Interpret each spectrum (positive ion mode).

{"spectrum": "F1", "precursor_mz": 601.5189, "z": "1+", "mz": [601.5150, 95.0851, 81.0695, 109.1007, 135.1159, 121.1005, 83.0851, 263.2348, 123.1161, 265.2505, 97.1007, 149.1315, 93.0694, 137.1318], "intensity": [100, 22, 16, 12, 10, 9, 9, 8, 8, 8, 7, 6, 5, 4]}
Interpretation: Ion formula C39H69O4+; adduct and structure open. Likely class: Glycerolipids. Estimated probability 1.00. It comes off at 14.9 min. Collision energy 27.
Peaks:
81.0695 = C6H9+
83.0851 = C6H11+
93.0694 = C7H9+
95.0851 = C7H11+
97.1007 = C7H13+
109.1007 = C8H13+
121.1005 = C9H13+
123.1161 = C9H15+
135.1159 = C10H15+
137.1318 = C10H17+
149.1315 = C11H17+
263.2348 = C18H31O+
265.2505 = C18H33O+
601.5150 = precursor

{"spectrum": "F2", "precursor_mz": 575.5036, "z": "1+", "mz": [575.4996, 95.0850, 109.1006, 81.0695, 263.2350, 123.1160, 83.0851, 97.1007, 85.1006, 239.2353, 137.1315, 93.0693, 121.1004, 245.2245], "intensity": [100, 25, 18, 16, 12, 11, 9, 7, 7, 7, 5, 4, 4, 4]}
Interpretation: Ion formula C37H67O4+; adduct and structure open. Likely class: Glycerolipids. Estimated probability 0.99. It comes off at 15.0 min. Collision energy 27.
Peaks:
81.0695 = C6H9+
83.0851 = C6H11+
85.1006 = C6H13+
93.0693 = C7H9+
95.0850 = C7H11+
97.1007 = C7H13+
109.1006 = C8H13+
121.1004 = C9H13+
123.1160 = C9H15+
137.1315 = C10H17+
239.2353 = C16H31O+
245.2245 = C18H29+
263.2350 = C18H31O+
575.4996 = precursor

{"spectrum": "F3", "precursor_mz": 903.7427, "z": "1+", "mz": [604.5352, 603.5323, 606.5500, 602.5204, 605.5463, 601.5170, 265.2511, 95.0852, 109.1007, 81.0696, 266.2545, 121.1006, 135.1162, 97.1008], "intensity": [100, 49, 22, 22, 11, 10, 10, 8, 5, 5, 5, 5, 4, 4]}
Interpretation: Ion formula probably C57H100NaO6+. It comes off at 15.1 min. Collision energy 27.
Peaks:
81.0696 = C6H9+
95.0852 = C7H11+
97.1008 = C7H13+
109.1007 = C8H13+
121.1006 = C9H13+
135.1162 = C10H15+
265.2511 = C18H33O+
601.5170 = C39H69O4+
603.5323 = C39H71O4+

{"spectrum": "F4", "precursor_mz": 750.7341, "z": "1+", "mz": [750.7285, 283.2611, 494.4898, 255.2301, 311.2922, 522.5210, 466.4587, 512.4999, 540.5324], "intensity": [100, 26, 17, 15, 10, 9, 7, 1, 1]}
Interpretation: Ion formula probably C48H96NO4+. Estimated probability 0.53. It comes off at 15.1 min. Collision energy 27.
Peaks:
255.2301 = C16H31O2+
283.2611 = C18H35O2+
311.2922 = C20H39O2+
466.4587 = C30H60NO2+
494.4898 = C32H64NO2+
522.5210 = C34H68NO2+
750.7285 = precursor

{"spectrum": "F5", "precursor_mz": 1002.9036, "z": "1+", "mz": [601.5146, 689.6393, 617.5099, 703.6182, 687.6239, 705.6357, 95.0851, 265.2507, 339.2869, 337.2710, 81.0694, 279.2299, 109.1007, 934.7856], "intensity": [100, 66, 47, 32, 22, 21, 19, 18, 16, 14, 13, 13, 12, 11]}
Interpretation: Level 4: C63H120NO7+. It comes off at 15.2 min. Collision energy 27.
Peaks:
81.0694 = C6H9+
95.0851 = C7H11+
109.1007 = C8H13+
265.2507 = C18H33O+
279.2299 = C18H31O2+
337.2710 = C21H37O3+
339.2869 = C21H39O3+
601.5146 = C39H69O4+
617.5099 = C39H69O5+
687.6239 = C45H83O4+
689.6393 = C45H85O4+
703.6182 = C45H83O5+
705.6357 = C45H85O5+

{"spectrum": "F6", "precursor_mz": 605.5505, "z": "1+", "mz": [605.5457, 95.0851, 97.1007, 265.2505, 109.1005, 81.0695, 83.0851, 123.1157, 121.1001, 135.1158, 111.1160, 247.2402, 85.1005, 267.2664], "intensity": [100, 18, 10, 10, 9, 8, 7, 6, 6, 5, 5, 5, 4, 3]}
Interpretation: Ion formula C39H73O4+; adduct and structure open. Estimated probability 1.00. It comes off at 15.4 min. Collision energy 27.
Peaks:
81.0695 = C6H9+
83.0851 = C6H11+
85.1005 = C6H13+
95.0851 = C7H11+
97.1007 = C7H13+
109.1005 = C8H13+
111.1160 = C8H15+
121.1001 = C9H13+
123.1157 = C9H15+
135.1158 = C10H15+
247.2402 = C18H31+
265.2505 = C18H33O+
267.2664 = C18H35O+
605.5457 = precursor

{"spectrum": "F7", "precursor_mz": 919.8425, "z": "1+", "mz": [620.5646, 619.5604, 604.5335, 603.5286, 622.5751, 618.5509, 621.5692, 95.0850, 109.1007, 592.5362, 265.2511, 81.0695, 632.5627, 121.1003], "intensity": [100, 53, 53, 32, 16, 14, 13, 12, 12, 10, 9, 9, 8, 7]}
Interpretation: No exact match. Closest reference: TG 53:2 ([M+NH4]+ 890.8171), shifted by +29.0265 (+CH3N). Ion C57H111N2O6+, neutral C57H107NO6. Treat the relationship as a lead only. It comes off at 15.4 min. Collision energy 27.
Peaks:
95.0850 = C7H11+
109.1007 = C8H13+
121.1003 = C9H13+
265.2511 = C18H33O+

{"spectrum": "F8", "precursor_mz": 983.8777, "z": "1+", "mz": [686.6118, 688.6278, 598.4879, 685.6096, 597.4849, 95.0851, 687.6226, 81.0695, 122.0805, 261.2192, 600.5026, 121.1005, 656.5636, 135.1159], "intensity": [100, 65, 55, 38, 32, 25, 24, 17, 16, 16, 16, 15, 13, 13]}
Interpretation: Ion formula probably C62H115N2O6+. This ion alone may not settle the call. Estimated probability 0.54. It comes off at 15.5 min. Collision energy 27.
Peaks:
81.0695 = C6H9+
95.0851 = C7H11+
121.1005 = C9H13+
122.0805 = C4H12NO3+
135.1159 = C10H15+
261.2192 = C18H29O+
597.4849 = C39H65O4+
685.6096 = C45H81O4+

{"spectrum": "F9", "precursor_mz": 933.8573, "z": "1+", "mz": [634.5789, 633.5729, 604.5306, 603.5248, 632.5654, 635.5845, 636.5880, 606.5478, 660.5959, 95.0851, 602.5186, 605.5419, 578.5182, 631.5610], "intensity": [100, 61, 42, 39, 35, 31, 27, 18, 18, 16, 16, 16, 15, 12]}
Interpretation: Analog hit: TG 54:2 | [M+NH4]+ | delta +29.0265 | +CH3N. That gives C58H109NO6 ([M+NH4]+). The link is tentative. It comes off at 15.6 min. Collision energy 27.
Peaks:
95.0851 = C7H11+
631.5610 = C41H75O4+

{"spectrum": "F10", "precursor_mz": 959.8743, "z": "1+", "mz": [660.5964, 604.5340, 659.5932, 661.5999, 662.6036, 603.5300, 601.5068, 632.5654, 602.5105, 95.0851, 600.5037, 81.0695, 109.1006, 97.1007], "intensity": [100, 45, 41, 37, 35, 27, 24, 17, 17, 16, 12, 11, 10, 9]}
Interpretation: Ion formula C60H115N2O6+; adduct and structure open. This ion alone may not settle the call. Estimated probability 0.91. It comes off at 15.6 min. Collision energy 27.
Peaks:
81.0695 = C6H9+
95.0851 = C7H11+
97.1007 = C7H13+
109.1006 = C8H13+
602.5105 = C38H68NO4+
603.5300 = C39H71O4+
659.5932 = C43H79O4+
662.6036 = C42H80NO4+

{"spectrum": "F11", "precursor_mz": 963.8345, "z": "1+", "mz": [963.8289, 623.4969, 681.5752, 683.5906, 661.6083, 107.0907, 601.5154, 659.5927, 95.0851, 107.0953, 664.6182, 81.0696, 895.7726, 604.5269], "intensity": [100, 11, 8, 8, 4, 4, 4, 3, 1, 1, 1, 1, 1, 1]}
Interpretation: C61H112NaO6+; most likely C61H112O6 as [M+Na]+. No structure assigned. Estimated probability 0.98. It comes off at 15.7 min. Collision energy 27.
Peaks:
81.0696 = C6H9+
95.0851 = C7H11+
623.4969 = C39H68NaO4+
681.5752 = C43H78NaO4+
683.5906 = C43H80NaO4+
963.8289 = precursor

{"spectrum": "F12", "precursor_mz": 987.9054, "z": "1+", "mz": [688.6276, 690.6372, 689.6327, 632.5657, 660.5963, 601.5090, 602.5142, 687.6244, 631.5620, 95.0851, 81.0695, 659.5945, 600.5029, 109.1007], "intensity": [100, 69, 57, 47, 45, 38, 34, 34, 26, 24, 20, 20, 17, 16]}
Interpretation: Ion formula C62H119N2O6+; adduct and structure open. This ion alone may not settle the call. Estimated probability 0.97. It comes off at 15.9 min. Collision energy 27.
Peaks:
81.0695 = C6H9+
95.0851 = C7H11+
109.1007 = C8H13+
631.5620 = C41H75O4+
659.5945 = C43H79O4+
687.6244 = C45H83O4+
690.6372 = C44H84NO4+

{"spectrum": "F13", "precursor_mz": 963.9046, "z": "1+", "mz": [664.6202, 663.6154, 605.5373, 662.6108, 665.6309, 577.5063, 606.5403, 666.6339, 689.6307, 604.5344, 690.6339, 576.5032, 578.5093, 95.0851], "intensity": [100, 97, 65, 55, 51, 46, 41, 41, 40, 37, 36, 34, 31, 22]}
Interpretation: Ion formula C60H119N2O6+; adduct and structure open. This ion alone may not settle the call. Estimated probability 0.91. It comes off at 16.0 min. Collision energy 27.
Peaks:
95.0851 = C7H11+
578.5093 = C36H68NO4+
606.5403 = C38H72NO4+
664.6202 = C42H82NO4+
666.6339 = C42H84NO4+
690.6339 = C44H84NO4+

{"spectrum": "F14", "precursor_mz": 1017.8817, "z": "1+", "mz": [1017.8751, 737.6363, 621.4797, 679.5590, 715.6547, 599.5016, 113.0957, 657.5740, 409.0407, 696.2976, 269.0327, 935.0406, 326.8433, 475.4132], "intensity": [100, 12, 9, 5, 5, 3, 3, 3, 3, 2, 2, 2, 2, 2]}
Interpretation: Ion formula probably C65H118NaO6+. It comes off at 16.1 min. Collision energy 27.
Peaks:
113.0957 = C7H13O+
475.4132 = C31H55O3+
599.5016 = C39H67O4+
657.5740 = C41H78NaO4+
679.5590 = C43H76NaO4+
737.6363 = C47H86NaO4+
1017.8751 = precursor

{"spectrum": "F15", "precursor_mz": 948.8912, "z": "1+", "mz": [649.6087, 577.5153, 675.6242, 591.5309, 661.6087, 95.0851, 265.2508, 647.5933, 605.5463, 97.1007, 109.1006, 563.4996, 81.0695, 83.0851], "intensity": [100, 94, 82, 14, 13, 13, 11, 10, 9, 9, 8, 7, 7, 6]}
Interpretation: Ion formula probably C60H118NO6+. It comes off at 16.1 min. Collision energy 27.
Peaks:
81.0695 = C6H9+
83.0851 = C6H11+
95.0851 = C7H11+
97.1007 = C7H13+
109.1006 = C8H13+
265.2508 = C18H33O+
563.4996 = C36H67O4+
577.5153 = C37H69O4+
591.5309 = C38H71O4+
605.5463 = C39H73O4+
647.5933 = C42H79O4+
649.6087 = C42H81O4+
661.6087 = C43H81O4+
675.6242 = C44H83O4+

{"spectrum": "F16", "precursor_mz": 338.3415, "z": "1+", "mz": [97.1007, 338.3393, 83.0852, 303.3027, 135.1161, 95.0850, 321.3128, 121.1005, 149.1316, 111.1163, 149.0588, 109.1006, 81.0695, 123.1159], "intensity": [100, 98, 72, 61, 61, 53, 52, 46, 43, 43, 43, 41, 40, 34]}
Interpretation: [M+H]+ of FA 22:1 amide, C22H43NO; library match, given at the level the spectrum supports. Double-bond position and branching are not determined. It comes off at 16.2 min. Collision energy 27.
Peaks:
81.0695 = C6H9+
83.0852 = C6H11+
95.0850 = C7H11+
97.1007 = C7H13+
109.1006 = C8H13+
111.1163 = C8H15+
121.1005 = C9H13+
123.1159 = C9H15+
135.1161 = C10H15+
149.1316 = C11H17+
303.3027 = C22H39+
321.3128 = C22H41O+
338.3393 = precursor

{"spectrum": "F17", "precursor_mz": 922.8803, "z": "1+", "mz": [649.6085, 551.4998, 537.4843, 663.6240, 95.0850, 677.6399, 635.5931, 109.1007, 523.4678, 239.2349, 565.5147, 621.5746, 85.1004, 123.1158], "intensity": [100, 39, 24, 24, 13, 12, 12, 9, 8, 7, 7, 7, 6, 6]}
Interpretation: Level 3: TG 55:0 | C58H112O6 | [M+NH4]+. Sum composition; the individual chains are not resolved. It comes off at 16.3 min. Collision energy 27.
Peaks:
85.1004 = C6H13+
95.0850 = C7H11+
109.1007 = C8H13+
123.1158 = C9H15+
239.2349 = C16H31O+
523.4678 = C33H63O4+
537.4843 = C34H65O4+
551.4998 = C35H67O4+
565.5147 = C36H69O4+
635.5931 = C41H79O4+
649.6085 = C42H81O4+
663.6240 = C43H83O4+
677.6399 = C44H85O4+

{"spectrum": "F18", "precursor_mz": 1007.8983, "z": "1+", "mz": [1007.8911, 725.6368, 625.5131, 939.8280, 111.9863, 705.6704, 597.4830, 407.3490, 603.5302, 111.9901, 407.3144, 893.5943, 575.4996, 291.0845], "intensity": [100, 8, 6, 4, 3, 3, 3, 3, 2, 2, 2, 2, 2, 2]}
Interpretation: Ion formula probably C64H120NaO6+. It comes off at 16.5 min. Collision energy 27.
Peaks:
407.3144 = C25H43O4+
407.3490 = C26H47O3+
597.4830 = C37H66NaO4+
625.5131 = C39H70NaO4+
725.6368 = C46H86NaO4+
939.8280 = C59H112NaO6+
1007.8911 = precursor

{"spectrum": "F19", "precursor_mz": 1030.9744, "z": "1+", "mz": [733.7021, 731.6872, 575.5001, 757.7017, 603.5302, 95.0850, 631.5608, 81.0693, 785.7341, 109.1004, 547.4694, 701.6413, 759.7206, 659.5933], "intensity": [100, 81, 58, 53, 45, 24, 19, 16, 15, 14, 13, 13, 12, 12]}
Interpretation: C66H128NO6+; most likely C66H124O6 as [M+NH4]+. No structure assigned. Estimated probability 0.90. It comes off at 16.8 min. Collision energy 27.
Peaks:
81.0693 = C6H9+
95.0850 = C7H11+
109.1004 = C8H13+
575.5001 = C37H67O4+
603.5302 = C39H71O4+
631.5608 = C41H75O4+
659.5933 = C43H79O4+
701.6413 = C46H85O4+
731.6872 = C48H91O4+
733.7021 = C48H93O4+
757.7017 = C50H93O4+
759.7206 = C50H95O4+
785.7341 = C52H97O4+

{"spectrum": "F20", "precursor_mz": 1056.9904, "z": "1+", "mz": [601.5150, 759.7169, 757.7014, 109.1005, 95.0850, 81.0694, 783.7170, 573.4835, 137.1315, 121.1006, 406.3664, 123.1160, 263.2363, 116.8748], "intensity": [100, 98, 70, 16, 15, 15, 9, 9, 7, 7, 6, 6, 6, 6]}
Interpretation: Ion formula probably C68H130NO6+. It comes off at 16.8 min. Collision energy 27.
Peaks:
81.0694 = C6H9+
95.0850 = C7H11+
109.1005 = C8H13+
121.1006 = C9H13+
123.1160 = C9H15+
137.1315 = C10H17+
263.2363 = C18H31O+
406.3664 = C26H48NO2+
601.5150 = C39H69O4+
757.7014 = C50H93O4+
759.7169 = C50H95O4+
783.7170 = C52H95O4+

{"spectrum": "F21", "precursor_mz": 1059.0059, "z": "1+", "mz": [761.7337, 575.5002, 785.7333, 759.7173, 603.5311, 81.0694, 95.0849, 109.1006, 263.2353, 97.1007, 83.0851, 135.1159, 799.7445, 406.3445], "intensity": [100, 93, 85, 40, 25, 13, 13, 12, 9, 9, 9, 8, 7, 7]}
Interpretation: C68H132NO6+; most likely C68H128O6 as [M+NH4]+. No structure assigned. Estimated probability 0.95. It comes off at 17.2 min. Collision energy 27.
Peaks:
81.0694 = C6H9+
83.0851 = C6H11+
95.0849 = C7H11+
97.1007 = C7H13+
109.1006 = C8H13+
135.1159 = C10H15+
263.2353 = C18H31O+
406.3445 = C29H44N+
603.5311 = C39H71O4+
759.7173 = C50H95O4+
761.7337 = C50H97O4+
785.7333 = C52H97O4+

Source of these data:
Organism or sample type: Helicoverpa armigera
Acquired on: Thermo Fusion Tribrid Orbitrap
Sample metadata: material: whole larvae; method: positive mode; medium: artificial diet; time: early response (0.5-6 h); treatment: artificial diet with rCanPI-7 protease inhibitor; sample source: Early
Title: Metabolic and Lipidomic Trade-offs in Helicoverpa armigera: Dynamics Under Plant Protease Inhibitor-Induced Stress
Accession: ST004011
